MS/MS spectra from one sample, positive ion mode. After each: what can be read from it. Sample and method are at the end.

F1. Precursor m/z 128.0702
82.0651 -- 5 C5H8N+ (loss of CH2O2), 83.0493 -- 1, 84.0807 -- 8 C5H10N+ (loss of CO2), 86.0599 -- 16 C4H8NO+ (loss of C2H2O), 100.0755 -- 100 C5H10NO+ (loss of CO), 110.0602 -- 2, 110.0963 -- 4, 126.0909 -- 2
128.0703 -- 57 precursor
What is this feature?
The ion is C6H10NO2+. RT = 297 s

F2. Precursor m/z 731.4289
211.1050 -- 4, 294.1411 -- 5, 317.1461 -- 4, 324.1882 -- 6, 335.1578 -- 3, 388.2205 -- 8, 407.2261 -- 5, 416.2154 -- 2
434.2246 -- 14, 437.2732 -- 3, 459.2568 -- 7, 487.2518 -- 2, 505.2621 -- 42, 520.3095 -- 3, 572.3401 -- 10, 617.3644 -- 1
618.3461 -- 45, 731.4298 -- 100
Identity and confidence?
Unknown. RT = 277 s

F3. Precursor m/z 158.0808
84.0444 -- 5 C4H6NO+ (loss of C3H6O2), 84.0807 -- 3, 98.0599 -- 5 C5H8NO+ (loss of C2H4O2), 102.0912 -- 7 C5H12NO+ (loss of C2O2), 112.0755 -- 100 C6H10NO+ (loss of CH2O2), 112.1120 -- 2, 116.0704 -- 38 C5H10NO2+ (loss of C2H2O), 128.1067 -- 4
140.0702 -- 7 C7H10NO2+ (loss of H2O), 140.1069 -- 3, 158.0811 -- 21 precursor
What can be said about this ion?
[M+H]+ of C7H11NO3: N-acetylproline, CC(=O)N1CCCC1C(=O)O. Likely class: Carboxylic acids and derivatives. RT = 286 s.
Chance of each structure for C7H11NO3 [M+H]+: 0.91 N-acetylproline, CC(=O)N1CCCC1C(=O)O | 0.09 something else

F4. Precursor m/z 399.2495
83.0855 -- 26 C6H11+, 98.9839 -- 26 H4O4P+, 101.0959 -- 38 C6H13O+ (*CCOCCCC), 119.0853 -- 5, 120.0885 -- 2, 124.9994 -- 8 C2H6O4P+, 143.0102 -- 18 C2H8O5P+, 194.9346 -- 7
199.0726 -- 100 C6H16O5P+, 225.0883 -- 2 C8H18O5P+, 243.0985 -- 2 C8H20O6P+, 262.9215 -- 4, 299.1608 -- 50 C12H28O6P+ (*OP(=O)(OCCOCCCC)OCCOCCCC), 399.2508 -- 7 precursor
Best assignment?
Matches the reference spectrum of Tri(butoxyethyl)phosphate. Formula C18H39O7P, ion [M+H]+, structure CCCCOCCOP(=O)(OCCOCCCC)OCCOCCCC. Compound class: Organic phosphoric acids and derivatives. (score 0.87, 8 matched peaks). RT = 319 s

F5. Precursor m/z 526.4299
87.0438 -- 3, 89.0596 -- 100, 107.0702 -- 2, 131.0703 -- 1, 133.0857 -- 62, 177.1119 -- 13, 195.1224 -- 1, 221.1385 -- 2
239.1486 -- 3, 283.1741 -- 3, 327.2006 -- 40 C14H31O8+
Which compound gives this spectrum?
C27H60NO8+; most likely C27H56O8 as [M+NH4]+. No structure assigned. Likely class: Organooxygen compounds. RT = 360 s.
Chance of each structure for C27H56O8 [M+NH4]+: 0.19 CCCCCCCCCCCCCOCCOCCOCCOCCOCCOCCOCCO | 0.10 CCCCCCCCCCCC(C)OCCOCCOCCOCCOCCOCCOCCO (in silico) | 0.71 something else

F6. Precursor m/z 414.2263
83.0491 -- 6 C5H7O+, 85.0283 -- 3, 91.0541 -- 2, 107.0853 -- 7 C8H11+, 111.0438 -- 10 C6H7O2+, 113.0594 -- 1, 119.0853 -- 100 C9H11+, 129.0544 -- 2
133.0646 -- 3, 135.0801 -- 15 C9H11O+, 177.0907 -- 2, 181.1008 -- 2, 261.1114 -- 2, 263.1270 -- 7 C15H19O4+
What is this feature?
The ion is C24H32NO5+. RT = 317 s

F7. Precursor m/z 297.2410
81.0699 -- 100 C6H9+, 83.0855 -- 27 C6H11+, 93.0696 -- 29 C7H9+, 95.0853 -- 96 C7H11+, 97.1010 -- 39 C7H13+, 107.0854 -- 38 C8H11+, 109.1009 -- 52 C8H13+, 111.0438 -- 25 C6H7O2+
121.1010 -- 36 C9H13+, 123.1165 -- 31 C9H15+, 125.0594 -- 25 C7H9O2+, 135.1165 -- 36 C10H15+, 147.1165 -- 25 C11H15+, 149.1323 -- 25 C11H17+, 233.1894 -- 34 C16H25O+ (loss of C2H8O2), 251.2001 -- 52 C16H27O2+ (loss of C2H6O)
279.1952 -- 26, 279.2311 -- 84 C18H31O2+ (loss of H2O)
Best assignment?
The ion is C18H33O3+. RT = 270 s

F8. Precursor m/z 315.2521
81.0699 -- 89 C6H9+, 85.1011 -- 39 C6H13+, 91.0540 -- 13 C7H7+, 93.0697 -- 19 C7H9+, 95.0853 -- 87 C7H11+, 99.0802 -- 32 C6H11O+, 107.0853 -- 17 C8H11+, 109.1010 -- 33 C8H13+
113.0958 -- 43 C7H13O+, 121.1009 -- 18 C9H13+, 123.1165 -- 21 C9H15+, 133.1009 -- 26 C10H13+, 135.1164 -- 17 C10H15+, 137.1321 -- 17 C10H17+, 147.1165 -- 27 C11H15+, 149.1321 -- 21 C11H17+
261.2205 -- 19 C18H29O+ (loss of 3 H2O), 279.2310 -- 100 C18H31O2+ (loss of 2 H2O)
What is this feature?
C18H35O4+; most likely C18H34O4 as [M+H]+. No structure assigned. RT = 269 s.
Chance of each structure for C18H34O4 [M+H]+: 0.10 18-hydroxy-(9,10)-epoxy-octadecanoate, O=C(O)CCCCCCCC1OC1CCCCCCCCO | 0.90 something else

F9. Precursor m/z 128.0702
82.0651 -- 5 C5H8N+ (loss of CH2O2), 84.0807 -- 8 C5H10N+ (loss of CO2), 86.0599 -- 13 C4H8NO+ (loss of C2H2O), 100.0754 -- 100 C5H10NO+ (loss of CO), 110.0599 -- 2, 110.0962 -- 4, 126.0910 -- 2, 128.0703 -- 56 precursor
Annotation?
The ion is C6H10NO2+. RT = 324 s

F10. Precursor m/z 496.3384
86.0963 -- 20 C5H12N+, 104.1068 -- 70 C5H14NO+, 124.9995 -- 8 C2H6O4P+, 184.0729 -- 100 C5H15NO4P+, 313.2723 -- 4, 478.3282 -- 8 C24H49NO6P+ (loss of H2O), 496.3385 -- 21 precursor
What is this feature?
Lipid: LPC 16:0 (C24H50NO7P, [M+H]+). RT = 301 s

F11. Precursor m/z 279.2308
81.0699 -- 97 C6H9+, 85.1011 -- 33 C6H13+, 91.0540 -- 13 C7H7+, 93.0697 -- 16 C7H9+, 95.0853 -- 91 C7H11+, 99.0802 -- 26 C6H11O+, 107.0853 -- 15 C8H11+, 109.1010 -- 36 C8H13+
113.0958 -- 33 C7H13O+, 121.1009 -- 17 C9H13+, 123.1166 -- 20 C9H15+, 133.1009 -- 22 C10H13+, 135.1165 -- 14 C10H15+, 137.1322 -- 17 C10H17+, 147.1165 -- 23 C11H15+, 149.1322 -- 14 C11H17+
261.2206 -- 16 C18H29O+ (loss of H2O), 279.2310 -- 100 precursor
What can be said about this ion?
The ion is C18H31O2+. Possibly an in-source product of F7. RT = 268 s

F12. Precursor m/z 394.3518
85.1012 -- 1, 87.0438 -- 1, 89.0596 -- 100, 107.0701 -- 10 C4H11O3+, 133.0856 -- 51, 151.0963 -- 10 C6H15O4+, 177.1120 -- 9, 195.1223 -- 92 C8H19O5+
Annotation?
C21H48NO5+; most likely C21H44O5 as [M+NH4]+. No structure assigned. Likely class: Organooxygen compounds. RT = 362 s.
Chance of each structure for C21H44O5 [M+NH4]+: 0.13 2-[2-[2-(2-tridecoxyethoxy)ethoxy]ethoxy]ethanol, CCCCCCCCCCCCCOCCOCCOCCOCCO | 0.06 2-[2-[2-(2-tridecan-7-yloxyethoxy)ethoxy]ethoxy]ethanol, CCCCCCC(CCCCCC)OCCOCCOCCOCCO | 0.04 CCCCCCCCCCCC(C)OCCOCCOCCOCCO (in silico) | 0.77 something else

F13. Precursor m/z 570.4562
87.0440 -- 5 C4H7O2+, 89.0596 -- 100 C4H9O2+, 107.0701 -- 3, 131.0697 -- 1, 133.0857 -- 61 C6H13O3+, 177.1117 -- 18 C8H17O4+, 221.1387 -- 1, 239.1482 -- 1
283.1747 -- 3, 371.2270 -- 28 C16H35O9+
What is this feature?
C29H64NO9+; most likely C29H60O9 as [M+NH4]+. No structure assigned. Likely class: Organooxygen compounds. RT = 359 s.
Chance of each structure for C29H60O9 [M+NH4]+: 0.26 CCCCCCCCCCCC(C)OCCOCCOCCOCCOCCOCCOCCOCCO | 0.14 CCCCCCCCCCCCCOCCOCCOCCOCCOCCOCCOCCOCCO | 0.04 CCCCCCCCCCC(CC)OCCOCCOCCOCCOCCOCCOCCOCCO (in silico) | 0.03 CCCCCCC(CCCCCC)OCCOCCOCCOCCOCCOCCOCCOCCO (in silico) | 0.53 something else

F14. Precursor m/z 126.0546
80.0495 -- 2 C5H6N+ (loss of CH2O2), 81.0335 -- 1, 84.9596 -- 14, 98.0598 -- 3 C5H8NO+ (loss of CO), 102.9700 -- 4, 108.0441 -- 19 C6H6NO+ (loss of H2O), 120.9806 -- 4, 126.0547 -- 100 precursor
Annotation?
C6H8NO2+; most likely C6H7NO2 as [M+H]+. No structure assigned. Likely class: Phenols. RT = 333 s.
Chance of each structure for C6H7NO2 [M+H]+: 0.07 4-aminobenzene-1,3-diol, Nc1ccc(O)cc1O | 0.07 4-Aminocatechol, Nc1ccc(O)c(O)c1 | 0.07 3-aminobenzene-1,2-diol, Nc1cccc(O)c1O | 0.05 2-aminobenzene-1,3-diol, Nc1c(O)cccc1O | 0.04 aminohydroquinone, Nc1cc(O)ccc1O | 0.70 something else

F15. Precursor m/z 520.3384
86.0963 -- 21 C5H12N+, 104.1068 -- 61 C5H14NO+, 124.9997 -- 10 C2H6O4P+, 184.0730 -- 100 C5H15NO4P+, 502.3278 -- 6 C26H49NO6P+ (loss of H2O), 520.3391 -- 21 precursor
Best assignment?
LPC 18:2, C26H50NO7P, [M+H]+; lysophosphatidylcholine by its class-specific fragments. RT = 292 s

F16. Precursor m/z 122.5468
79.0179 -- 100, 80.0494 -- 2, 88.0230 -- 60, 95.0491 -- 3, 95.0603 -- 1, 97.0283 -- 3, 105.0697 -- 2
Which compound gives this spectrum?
Unknown. RT = 320 s

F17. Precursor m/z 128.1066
82.0651 -- 2 C5H8N+ (loss of C2H6O), 84.0807 -- 3 C5H10N+ (loss of C2H4O), 86.0600 -- 7 C4H8NO+ (loss of C3H6), 100.0755 -- 44 C5H10NO+ (loss of C2H4), 110.0599 -- 1, 110.0961 -- 1, 126.0910 -- 1, 128.1067 -- 100 precursor
What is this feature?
The ion is C7H14NO+. RT = 298 s

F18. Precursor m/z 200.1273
81.0333 -- 4 C5H5O+, 83.0490 -- 1 C5H7O+, 84.0807 -- 7 C5H10N+, 90.9767 -- 5, 98.0598 -- 3 C5H8NO+, 102.0912 -- 1 C5H12NO+ (loss of C5H6O2), 105.0698 -- 2 C8H9+ (loss of C2H9NO3), 110.0962 -- 1 C7H12N+ (loss of C3H6O3)
111.0440 -- 3 C6H7O2+ (loss of C4H11NO), 112.0756 -- 2 C6H10NO+ (loss of C4H8O2), 126.0912 -- 14 C7H12NO+ (loss of C3H6O2), 128.9506 -- 1, 146.9613 -- 2, 152.1066 -- 3 C9H14NO+ (loss of CH4O2), 154.0856 -- 3 C8H12NO2+ (loss of C2H6O), 156.1019 -- 1 C8H14NO2+ (loss of C2H4O)
182.1171 -- 21 C10H16NO2+ (loss of H2O), 200.1277 -- 100 precursor
Best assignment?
The ion is C10H18NO3+. RT = 325 s

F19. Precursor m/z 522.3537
86.0963 -- 20 C5H12N+, 104.1068 -- 69 C5H14NO+, 124.9995 -- 9 C2H6O4P+, 184.0729 -- 100 C5H15NO4P+, 339.2885 -- 3, 504.3439 -- 8 C26H51NO6P+ (loss of H2O), 522.3542 -- 20 precursor
What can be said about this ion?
Lipid: LPC 18:1 (C26H52NO7P, [M+H]+). RT = 310 s

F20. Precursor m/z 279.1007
80.9479 -- 10, 95.0850 -- 2, 145.0279 -- 3, 149.0231 -- 5 C8H5O3+, 152.0621 -- 2, 153.0695 -- 4, 165.0693 -- 4 C13H9+, 167.0852 -- 65 C13H11+
177.0703 -- 3, 178.0772 -- 8, 179.0855 -- 10 C14H11+, 181.0643 -- 4 C13H9O+ (loss of C5H6O2), 195.0800 -- 59 C14H11O+ (loss of C4H4O2), 205.0627 -- 5, 219.0573 -- 4, 223.0750 -- 100 C15H11O2+ (loss of C3H4O)
233.0595 -- 16 C16H9O2+ (loss of C2H6O), 251.0696 -- 43 C16H11O3+ (loss of C2H4)
Which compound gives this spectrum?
The ion is C18H15O3+. RT = 305 s

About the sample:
MS platform: Q Exactive
Extract: methanol-water (1:1)
Run type: standard
Method: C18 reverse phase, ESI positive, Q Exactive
Material: coffee stain extract
Title: phase2 1000 teeth
